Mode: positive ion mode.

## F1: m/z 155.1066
127.0753/100 C7H11O2+ (C2H4 lost)
109.0648/20 C7H9O+ (C2H6O lost)
81.0699/19 C6H9+ (C3H6O2 lost)
109.1012/18 C8H13+ (CH2O2 lost)
85.0648/14 C5H9O+ (C4H6O lost)
95.0855/14 C7H11+ (C2H4O2 lost)
137.0961/12 C9H13O+ (H2O lost)
67.0543/8 C5H7+ (C4H8O2 lost)
95.0491/8 C6H7O+ (C3H8O lost)
155.1066/6 C9H15O2+ (precursor)
137.0597/4
119.0856/3
93.0699/3
137.1325/3
97.0648/2
123.0440/2
83.0492/2
79.0542/2
71.0492/2
111.0804/2
69.0700/2
57.0337/2
Annotation: Ion formula C9H15O2+; adduct and structure open. It comes off at 602 s.

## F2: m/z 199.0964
181.0859/100 C10H13O3+ (H2O lost)
111.1168/84 C8H15+ (C2O4 lost)
69.0700/67 C5H9+ (C5H6O4 lost)
135.0804/55 C9H11O+ (CH2O2 + H2O lost)
163.0753/50 C10H11O2+ (2 H2O lost)
153.0910/46 C9H13O2+ (CH2O2 lost)
139.0754/45 C8H11O2+ (C2H4O2 lost)
199.0967/37 C10H15O4+ (precursor)
95.0492/28 C6H7O+ (C4H8O3 lost)
93.0699/26 C7H9+ (C3H6O4 lost)
111.0804/23 C7H11O+ (C3H4O3 lost)
83.0855/17 C6H11+ (C4H4O4 lost)
121.0648/16 C8H9O+ (C2H6O3 lost)
107.0855/16 C8H11+ (C2H4O4 lost)
99.0440/14 C5H7O2+ (C5H8O2 lost)
97.0649/14 C6H9O+ (C4H6O3 lost)
55.0545/11 C4H7+ (C6H8O4 lost)
125.0963/11 C8H13O+ (C2H2O3 lost)
181.1222/10
163.1481/10
123.0805/10 C8H11O+ (C2H4O3 lost)
167.0702/10 C9H11O3+ (CH4O lost)
Annotation: Ion formula C10H15O4+; adduct and structure open. It comes off at 597 s.

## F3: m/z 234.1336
217.1071/100 C10H17O5+ (NH3 lost)
199.0966/79 C10H15O4+ (H2O + NH3 lost)
171.1014/61 C9H15O3+ (CH5NO2 lost)
167.0703/34 C9H11O3+ (CH9NO2 lost)
181.0858/33 C10H13O3+ (2 H2O + NH3 lost)
185.0810/32 C9H13O4+ (CH7NO lost)
153.0911/25 C9H13O2+ (CH7NO3 lost)
173.0809/22 C8H13O4+ (C2H7NO lost)
111.0440/21 C6H7O2+ (C4H13NO3 lost)
139.0755/20 C8H11O2+ (C2H9NO3 lost)
111.0804/19 C7H11O+ (C3H9NO4 lost)
125.0960/18 C8H13O+ (C2H7NO4 lost)
206.1172/17
216.0657/16
192.0765/14
155.0704/14 C8H11O3+ (C2H9NO2 lost)
190.1225/13
216.1022/13
149.0596/13 C9H9O2+ (CH11NO3 lost)
188.1069/12
174.0916/11
157.0858/11 C8H13O3+ (C2H7NO2 lost)
Annotation: C10H20NO5+; most likely C10H16O5 as [M+NH4]+. No structure assigned. It comes off at 595 s.

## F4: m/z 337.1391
337.1390/100 C16H21N2O6+ (precursor)
319.1292/35 C16H19N2O5+ (H2O lost)
305.1139/24 C15H17N2O5+ (CH4O lost)
273.1116/23
301.1065/17
291.1218/15
291.1348/13 C15H19N2O4+ (CH2O2 lost)
245.1169/13 C15H17O3+ (CH4N2O3 lost)
231.1015/12 C14H15O3+ (C2H6N2O3 lost)
227.1069/11 C15H15O2+ (CH6N2O4 lost)
291.0845/11
319.1143/11
255.1019/11
213.0911/10 C14H13O2+ (C2H8N2O4 lost)
301.1432/10
229.1222/10 C15H17O2+ (CH4N2O4 lost)
203.1064/10 C13H15O2+ (C3H6N2O4 lost)
245.0808/10 C14H13O4+ (C2H8N2O2 lost)
259.0959/9 C15H15O4+ (CH6N2O2 lost)
277.1187/9 C14H17N2O4+ (C2H4O2 lost)
201.0905/8 C13H13O2+ (C3H8N2O4 lost)
189.0909/8 C12H13O2+ (C4H8N2O4 lost)
Annotation: Tentative composition C16H21N2O6+. It comes off at 595 s.

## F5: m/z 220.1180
153.0547/100 C8H9O3+ (CH9NO2 lost)
125.0598/78 C7H9O2+ (C2H9NO3 lost)
185.0810/43 C9H13O4+ (H2O + NH3 lost)
157.0861/39 C8H13O3+ (CH5NO2 lost)
171.0653/35 C8H11O4+ (CH7NO lost)
205.1590/32
203.0909/27 C9H15O5+ (NH3 lost)
175.0967/19 C8H15O4+ (CH3NO lost)
111.0441/17 C6H7O2+ (C3H11NO3 lost)
117.0547/14 C5H9O3+ (C4H9NO2 lost)
128.0708/13
143.0706/11 C7H11O3+ (C2H7NO2 lost)
97.0649/11 C6H9O+ (C3H9NO4 lost)
192.0654/10
202.1225/8
167.0699/7 C9H11O3+ (2 H2O + NH3 lost)
188.1069/7
160.0756/7
174.0914/6
202.0855/6
115.0753/5 C6H11O2+ (C3H7NO3 lost)
202.0497/5
Annotation: C9H18NO5+; most likely C9H14O5 as [M+NH4]+. No structure assigned. It comes off at 594 s.

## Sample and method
Listed for the study as a whole: Synechococcus, environmental samples
Mass spectrometer: Q Exactive HF
Preparation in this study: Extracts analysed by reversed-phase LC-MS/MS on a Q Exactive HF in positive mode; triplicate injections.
Run details: method: positive mode LC-MS/MS, Q Exactive HF
Study: DOM Interlab-LCMS 2021 - Lab24
Accession: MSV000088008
